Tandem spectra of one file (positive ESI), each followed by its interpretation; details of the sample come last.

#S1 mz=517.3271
144.0806 100 C10H10N+
310.1791 64 C20H24NO2+
244.1695 45 C16H22NO+
316.1908 41 C19H26NO3+
298.1807 31 C19H24NO2+
481.3051 28 C29H41N2O4+
327.2058 28 C20H27N2O2+
382.2006 23
180.0811 19 C13H10N+
127.0500 18 C5H7N2O2+
499.3150 18 C29H43N2O5+
226.1603 18 C16H20N+
464.2805 16 C29H38NO4+
311.1804 15
Level 4: C29H44N2O6 | [M+H]+. RT = 3.7 min

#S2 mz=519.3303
187.1479 100 C14H19+
173.1326 90 C13H17+
175.1475 86 C13H19+
95.0856 81 C7H11+
145.1010 79 C11H13+
501.3214 75 C30H45O6+
159.1168 73 C12H15+
147.1167 71 C11H15+
215.1430 70
119.0855 70 C9H11+
107.0853 68 C8H11+
483.3103 65 C30H43O5+
233.1529 63
263.1631 63
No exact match. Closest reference: 9-acetyl-17-hydroxy-10,14-dimethyl-20-oxahexacyclo[11.9.0.0<2,10>.0<4,9>.0<14, 19>.0<19,21>]docosane, CC(=O)C12CCCCC1CC1C3CC4OC45CC(O)CCC5(C)C3CCC12C ([M+H]+ 387.2894), shifted by +132.0423 (+C5H8O4). Formula C30H46O7, [M+H]+. Treat the relationship as a lead only. RT = 3.8 min

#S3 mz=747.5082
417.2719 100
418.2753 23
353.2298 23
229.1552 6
No annotation. RT = 3.8 min

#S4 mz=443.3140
425.3036 100 C28H41O3+
95.0855 87 C7H11+
107.0854 85 C8H11+
173.1323 70 C13H17+
133.1010 65 C10H13+
81.0701 65 C6H9+
161.1325 62 C12H17+
121.1009 51 C9H13+
147.1166 50 C11H15+
149.1323 46 C11H17+
187.1483 46 C14H19+
159.1168 44 C12H15+
145.1010 42 C11H13+
119.0855 42 C9H11+
The ion is C28H43O4+. RT = 3.9 min

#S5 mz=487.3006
149.0960 100 C10H13O+
161.1323 31 C12H17+
441.2988 23 C28H41O4+
185.1321 23 C14H17+
159.1167 21 C12H15+
187.1478 21 C14H19+
173.1322 20 C13H17+
95.0855 19 C7H11+
145.1010 18 C11H13+
121.1010 18 C9H13+
199.1480 17 C15H19+
423.2874 16 C28H39O3+
119.0854 15 C9H11+
233.1536 15 C15H21O2+
The ion is C29H43O6+. RT = 3.9 min

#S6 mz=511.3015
511.3023 100 C29H44NaO6+ (precursor)
413.2660 30
414.2686 7
412.2538 2
81.0699 2 C6H9+
95.0856 1 C7H11+
135.1167 1 C10H15+
Ion C29H44NaO6+, likely [M+Na]+ of C29H44O6; structure open. RT = 4.0 min

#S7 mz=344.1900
222.1852 100 C14H24NO+
239.1458 73 C14H23OS+
344.1895 55 C17H30NO4S+ (precursor)
95.0855 44 C7H11+
81.0699 42 C6H9+
155.1426 38 C10H19O+
163.0752 35 C10H11O2+
71.0856 30 C5H11+
57.0703 28 C4H9+
223.1685 27 C14H23O2+
121.1008 27 C9H13+
93.0697 26 C7H9+
135.1165 24 C10H15+
226.2166 24 C14H28NO+
The ion is C17H30NO4S+. RT = 4.2 min

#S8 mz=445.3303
97.0648 100 C6H9O+
427.3199 74 C28H43O3+
159.1167 59 C12H15+
369.2784 50 C25H37O2+
173.1322 36 C13H17+
199.1480 36 C15H19+
161.1324 35 C12H17+
121.1012 33 C9H13+
119.0854 32 C9H11+
95.0855 29 C7H11+
428.3236 29
147.1164 29 C11H15+
107.0854 24 C8H11+
81.0700 23 C6H9+
Ion C28H45O4+, likely [M+H]+ of C28H44O4; structure open. RT = 4.2 min

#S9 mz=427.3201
107.0855 100 C8H11+
95.0854 99 C7H11+
161.1325 88 C12H17+
171.1168 83 C13H15+
119.0852 81 C9H11+
109.1010 79 C8H13+
81.0700 76 C6H9+
133.1010 75 C10H13+
159.1169 74 C12H15+
175.1480 73 C13H19+
173.1326 73 C13H17+
121.1009 73 C9H13+
247.1691 72 C16H23O2+
149.1325 69 C11H17+
The ion is C28H43O3+. RT = 4.2 min

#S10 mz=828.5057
175.0599 100 C7H11O5+
85.0284 76 C4H5O2+
127.0388 64 C6H7O3+
97.0283 54 C5H5O2+
205.0707 53 C8H13O6+
145.0496 45 C6H9O4+
109.0284 42 C6H5O2+
157.0493 28 C7H9O4+
115.0388 18 C5H7O3+
69.0337 14 C4H5O+
439.3560 8 C30H47O2+
169.0489 6 C8H9O4+
176.0629 6
187.0600 6 C8H11O5+
Ion C43H74NO14+, likely [M+NH4]+ of C43H70O14; structure open. RT = 4.4 min

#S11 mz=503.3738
503.3710 100 C31H51O5+ (precursor)
203.1786 15 C15H23+
95.0855 10 C7H11+
81.0700 10 C6H9+
133.1014 6 C10H13+
109.1011 6 C8H13+
119.0855 5 C9H11+
107.0853 5 C8H11+
173.1326 5 C13H17+
147.1168 5 C11H15+
67.0546 5 C5H7+
123.0440 5 C7H7O2+
159.1169 5 C12H15+
121.1011 4 C9H13+
The ion is C31H51O5+. RT = 4.8 min

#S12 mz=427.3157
133.1010 100 C10H13+
95.0854 99 C7H11+
149.0959 58 C10H13O+
159.1168 57 C12H15+
81.0699 54 C6H9+
109.1011 49 C8H13+
205.1586 49 C14H21O+
121.1010 48 C9H13+
107.0854 48 C8H11+
147.1166 46 C11H15+
145.1009 45 C11H13+
173.1322 44 C13H17+
175.1479 43 C13H19+
163.1480 40 C12H19+
Level 4: C26H44O3 | [M+Na]+. RT = 4.9 min

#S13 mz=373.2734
355.2628 100 C24H35O2+
85.0284 60 C4H5O2+
337.2519 49 C24H33O+
149.0960 30 C10H13O+
356.2658 28
145.0606 19
213.1633 17 C16H21+
106.0497 15
373.2721 14 C24H37O3+ (precursor)
95.0853 13 C7H11+
338.2552 13
107.0854 13 C8H11+
147.1165 12 C11H15+
159.1163 12 C12H15+
The ion is C24H37O3+. Class: Steroids and steroid derivatives. RT = 5.0 min

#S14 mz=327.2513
125.0960 100 C8H13O+
81.0700 79 C6H9+
95.0855 75 C7H11+
121.1011 58 C9H13+
93.0698 57 C7H9+
109.1011 54 C8H13+
107.0855 54 C8H11+
135.1166 53 C10H15+
113.9635 47
67.0545 47 C5H7+
133.1011 46 C10H13+
161.1323 37 C12H17+
293.2097 36
105.0699 34 C8H9+
Level 3: related to FA 18:1;O2, with +C (+12.0000 Da). That gives C19H34O4 ([M+H]+). The formula is firmer than the structure. RT = 5.1 min

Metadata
Organism or sample type: Mus musculus
MS platform: Q Exactive
Method: C18 UHPLC, Q Exactive, positive mode
Material: feces
Strain: C57BL/6N
Data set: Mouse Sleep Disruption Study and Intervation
